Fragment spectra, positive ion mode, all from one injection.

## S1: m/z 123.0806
64.9277 5
67.0546 8 C5H7+
70.0129 4
79.0181 17 C5H3O+
79.0545 23 C6H7+
80.0497 6
81.0700 12 C6H9+
83.0606 4
95.0857 7 C7H11+
96.0445 19
100.0244 5
105.0702 5 C8H9+
105.9539 4
123.0807 100 C8H11O+ precursor
What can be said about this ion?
Ion C8H11O+, likely [M+H]+ of C8H10O; structure open. RT = 198 s

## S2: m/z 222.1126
58.0656 46 C3H8N+
86.0601 15 C4H8NO+
91.0543 17 C7H7+
110.0602 14 C6H8NO+
119.0494 48 C8H7O+
137.0965 14 C9H13O+
138.0554 29 C7H8NO2+
141.9589 19
149.0599 14 C9H9O2+
162.0914 19 C10H12NO+
165.0548 18 C9H9O3+
178.1228 40 C11H16NO+
194.1182 18 C11H16NO2+
222.1126 100 C12H16NO3+ precursor
Best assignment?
Composition C12H16NO3+; not identified further. RT = 199 s

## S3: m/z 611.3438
55.0547 23 C4H7+
83.0857 21 C6H11+
89.0598 18
126.0917 19 C7H12NO+
166.0864 13 C9H12NO2+
180.1022 91 C10H14NO2+
285.1602 13 C17H21N2O2+
301.1552 38 C17H21N2O3+
343.1658 44 C19H23N2O4+
344.1731 100 C19H24N2O4+•
345.1783 35
468.2488 53 C26H34N3O5+
469.2529 19
593.3331 18 C33H45N4O6+
Best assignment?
Ion C33H47N4O7+, likely [M+H]+ of C33H46N4O7; structure open. Likely class: Tetrapyrroles and derivatives. RT = 200 s

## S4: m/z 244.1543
71.0495 9 C4H7O+
81.0701 10 C6H9+
93.0701 10 C7H9+
95.0856 21 C7H11+
107.0856 10 C8H11+
109.1013 11 C8H13+
135.1172 26 C10H15+
163.1118 33 C11H15O+
169.0860 12 C9H13O3+
181.1225 10 C11H17O2+
209.1174 21 C12H17O3+
227.1279 100 C12H19O4+
227.2009 9
228.1315 17
Identity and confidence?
Composition C12H22NO4+; not identified further. RT = 216 s

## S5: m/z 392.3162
57.0704 11 C4H9+
59.0496 13 C3H7O+
71.0858 21 C5H11+
81.0701 14 C6H9+
95.0857 12 C7H11+
107.0857 11 C8H11+
109.1014 11 C8H13+
125.0963 14 C8H13O+
137.0598 12 C8H9O2+
149.0235 100 C8H5O3+
150.0269 23
325.1073 14
357.2790 23 C24H37O2+
392.3164 19 C24H42NO3+ precursor
Best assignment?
Composition C24H42NO3+; not identified further. Likely class: Steroids and steroid derivatives. RT = 219 s

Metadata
Organism: Homo sapiens
MS platform: Q Exactive
Study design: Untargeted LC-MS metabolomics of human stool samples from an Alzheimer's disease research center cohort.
Material: stool
Title: U19 Stanford ADRC Samples
Accession: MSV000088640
